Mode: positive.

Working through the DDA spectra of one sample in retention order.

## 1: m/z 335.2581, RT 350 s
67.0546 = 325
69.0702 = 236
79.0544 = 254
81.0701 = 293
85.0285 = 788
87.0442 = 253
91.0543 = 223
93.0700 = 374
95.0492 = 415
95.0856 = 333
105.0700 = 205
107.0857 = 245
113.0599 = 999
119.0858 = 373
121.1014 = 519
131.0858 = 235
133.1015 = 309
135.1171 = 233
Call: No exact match. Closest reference: FA 18:4 ([M+H]+ 277.2162), shifted by +58.0419 (+C3H6O). 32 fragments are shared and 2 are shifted. Likely C21H34O3, observed as [M+H]+. Treat the relationship as a lead only.
Peak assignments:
67.0546 C5H7+
69.0702 C5H9+
79.0544 C6H7+
81.0701 C6H9+
91.0543 C7H7+
93.0700 C7H9+
95.0492 C6H7O+
95.0856 C7H11+
105.0700 C8H9+
107.0857 C8H11+
119.0858 C9H11+
121.1014 C9H13+
131.0858 C10H11+
133.1015 C10H13+
135.1171 C10H15+

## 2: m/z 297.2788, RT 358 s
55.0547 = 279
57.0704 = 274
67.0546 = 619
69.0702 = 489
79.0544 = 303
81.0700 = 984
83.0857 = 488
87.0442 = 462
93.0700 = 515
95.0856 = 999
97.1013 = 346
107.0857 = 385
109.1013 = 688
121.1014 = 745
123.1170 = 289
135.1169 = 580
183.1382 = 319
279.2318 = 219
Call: Likely formula C19H36O2 ([M+H]+, ion C19H37O2+). Estimated probability 0.75.
Peak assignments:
55.0547 C4H7+
57.0704 C4H9+
67.0546 C5H7+
69.0702 C5H9+
79.0544 C6H7+
81.0700 C6H9+
83.0857 C6H11+
87.0442 C4H7O2+
93.0700 C7H9+
95.0856 C7H11+
97.1013 C7H13+
107.0857 C8H11+
109.1013 C8H13+
121.1014 C9H13+
123.1170 C9H15+
135.1169 C10H15+
183.1382 C11H19O2+

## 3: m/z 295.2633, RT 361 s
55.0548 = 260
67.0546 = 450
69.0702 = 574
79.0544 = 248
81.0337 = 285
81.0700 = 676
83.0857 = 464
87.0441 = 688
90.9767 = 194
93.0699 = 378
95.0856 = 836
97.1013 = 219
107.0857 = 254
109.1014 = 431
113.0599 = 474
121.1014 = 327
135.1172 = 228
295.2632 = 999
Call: The ion is C19H35O2+. Estimated probability 0.99.
Peak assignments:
55.0548 C4H7+
67.0546 C5H7+
69.0702 C5H9+
79.0544 C6H7+
81.0337 C5H5O+
81.0700 C6H9+
83.0857 C6H11+
87.0441 C4H7O2+
93.0699 C7H9+
95.0856 C7H11+
97.1013 C7H13+
107.0857 C8H11+
109.1014 C8H13+
113.0599 C6H9O2+
121.1014 C9H13+
135.1172 C10H15+
295.2632 C19H35O2+ precursor

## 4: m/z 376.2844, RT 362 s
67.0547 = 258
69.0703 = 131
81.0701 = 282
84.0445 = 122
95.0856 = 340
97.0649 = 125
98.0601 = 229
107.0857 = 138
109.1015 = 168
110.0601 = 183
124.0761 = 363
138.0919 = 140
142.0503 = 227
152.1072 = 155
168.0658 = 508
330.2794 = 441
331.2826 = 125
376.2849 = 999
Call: The ion is C23H38NO3+. Estimated probability 0.98.
Peak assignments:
67.0547 C5H7+
69.0703 C5H9+
81.0701 C6H9+
84.0445 C4H6NO+
95.0856 C7H11+
97.0649 C6H9O+
98.0601 C5H8NO+
107.0857 C8H11+
109.1015 C8H13+
110.0601 C6H8NO+
124.0761 C7H10NO+
138.0919 C8H12NO+
142.0503 C6H8NO3+
152.1072 C9H14NO+
168.0658 C8H10NO3+
330.2794 C22H36NO+ (CH2O2 lost)
376.2849 C23H38NO3+ precursor

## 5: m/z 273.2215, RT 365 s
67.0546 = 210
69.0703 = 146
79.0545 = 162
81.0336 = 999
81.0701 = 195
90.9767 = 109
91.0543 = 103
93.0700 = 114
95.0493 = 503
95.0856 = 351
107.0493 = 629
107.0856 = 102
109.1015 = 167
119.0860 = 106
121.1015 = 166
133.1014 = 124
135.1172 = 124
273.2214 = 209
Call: The ion is C19H29O+. Estimated probability 1.00.
Peak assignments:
67.0546 C5H7+
69.0703 C5H9+
79.0545 C6H7+
81.0336 C5H5O+
81.0701 C6H9+
91.0543 C7H7+
93.0700 C7H9+
95.0493 C6H7O+
95.0856 C7H11+
107.0493 C7H7O+
107.0856 C8H11+
109.1015 C8H13+
119.0860 C9H11+
121.1015 C9H13+
133.1014 C10H13+
135.1172 C10H15+
273.2214 C19H29O+ precursor

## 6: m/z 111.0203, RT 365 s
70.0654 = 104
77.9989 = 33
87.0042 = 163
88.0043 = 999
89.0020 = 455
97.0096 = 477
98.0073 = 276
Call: Unassigned.

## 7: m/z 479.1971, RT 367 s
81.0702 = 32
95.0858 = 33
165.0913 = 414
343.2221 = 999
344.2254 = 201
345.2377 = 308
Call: No confident match or formula.

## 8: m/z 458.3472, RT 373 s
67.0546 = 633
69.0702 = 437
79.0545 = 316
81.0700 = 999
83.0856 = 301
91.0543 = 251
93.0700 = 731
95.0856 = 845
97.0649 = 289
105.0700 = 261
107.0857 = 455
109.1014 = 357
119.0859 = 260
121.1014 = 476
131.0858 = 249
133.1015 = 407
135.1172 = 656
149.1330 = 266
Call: Likely formula C25H44O6 ([M+NH4]+, ion C25H48NO6+). Estimated probability 0.98.
Peak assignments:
67.0546 C5H7+
69.0702 C5H9+
79.0545 C6H7+
81.0700 C6H9+
83.0856 C6H11+
91.0543 C7H7+
93.0700 C7H9+
95.0856 C7H11+
97.0649 C6H9O+
105.0700 C8H9+
107.0857 C8H11+
109.1014 C8H13+
119.0859 C9H11+
121.1014 C9H13+
131.0858 C10H11+
133.1015 C10H13+
135.1172 C10H15+
149.1330 C11H17+

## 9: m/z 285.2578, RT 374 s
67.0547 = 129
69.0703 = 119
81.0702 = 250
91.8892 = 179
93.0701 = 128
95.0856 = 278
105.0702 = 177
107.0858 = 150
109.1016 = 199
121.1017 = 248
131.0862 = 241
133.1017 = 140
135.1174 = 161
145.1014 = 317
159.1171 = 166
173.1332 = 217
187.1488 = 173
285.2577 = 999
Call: The ion is C21H33+. Estimated probability 1.00.
Peak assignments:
67.0547 C5H7+
69.0703 C5H9+
81.0702 C6H9+
93.0701 C7H9+
95.0856 C7H11+
105.0702 C8H9+
107.0858 C8H11+
109.1016 C8H13+
121.1017 C9H13+
131.0862 C10H11+
133.1017 C10H13+
135.1174 C10H15+
145.1014 C11H13+
159.1171 C12H15+
173.1332 C13H17+
187.1488 C14H19+ (C7H14 lost)
285.2577 C21H33+ precursor
Chance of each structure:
pregnanediol, CC(O)C1CCC2C3CCC4CC(O)CCC4(C)C3CCC12C as [M+H-2H2O]+ (30%)
C=C1CCC(=CC=C2CCCC3(C)C(C)CCC23)CC1C as [M+H]+ (6%)
bolasterone m, CC1CC2CC(O)CCC2(C)C2CCC3(C)C(CCC3(C)O)C12 as [M+H-2H2O]+ (3%)
something else (61%)

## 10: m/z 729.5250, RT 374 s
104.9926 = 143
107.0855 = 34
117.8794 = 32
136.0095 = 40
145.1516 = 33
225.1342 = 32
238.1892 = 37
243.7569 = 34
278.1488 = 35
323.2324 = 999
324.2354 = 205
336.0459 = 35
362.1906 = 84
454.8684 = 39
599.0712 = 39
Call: No confident match or formula.

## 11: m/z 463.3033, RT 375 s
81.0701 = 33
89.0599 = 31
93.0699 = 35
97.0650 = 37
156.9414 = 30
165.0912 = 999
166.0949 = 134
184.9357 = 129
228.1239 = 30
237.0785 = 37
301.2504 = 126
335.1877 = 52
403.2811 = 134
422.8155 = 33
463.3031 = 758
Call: Likely formula C25H44O6 ([M+Na]+, ion C25H44NaO6+). Another ion of the same compound would help confirm this. Estimated probability 0.90.
Peak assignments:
165.0912 C10H13O2+
301.2504 C19H34NaO+
463.3031 C25H44NaO6+ precursor

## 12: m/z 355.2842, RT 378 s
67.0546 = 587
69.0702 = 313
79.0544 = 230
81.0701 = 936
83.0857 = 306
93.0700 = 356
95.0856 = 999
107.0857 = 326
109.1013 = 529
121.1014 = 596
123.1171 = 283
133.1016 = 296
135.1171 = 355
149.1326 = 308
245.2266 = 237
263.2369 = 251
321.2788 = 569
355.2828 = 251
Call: The ion is C21H39O4+. Estimated probability 1.00.
Peak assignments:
67.0546 C5H7+
69.0702 C5H9+
79.0544 C6H7+
81.0701 C6H9+
83.0857 C6H11+
93.0700 C7H9+
95.0856 C7H11+
107.0857 C8H11+
109.1013 C8H13+
121.1014 C9H13+
123.1171 C9H15+
133.1016 C10H13+
135.1171 C10H15+
149.1326 C11H17+
245.2266 C18H29+
263.2369 C18H31O+ (C3H8O3 lost)
355.2828 C21H39O4+ precursor
Chance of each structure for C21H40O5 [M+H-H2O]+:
11-hydroxyhenicosanedioic acid, O=C(O)CCCCCCCCCC(O)CCCCCCCCCC(=O)O (11%)
something else (89%)
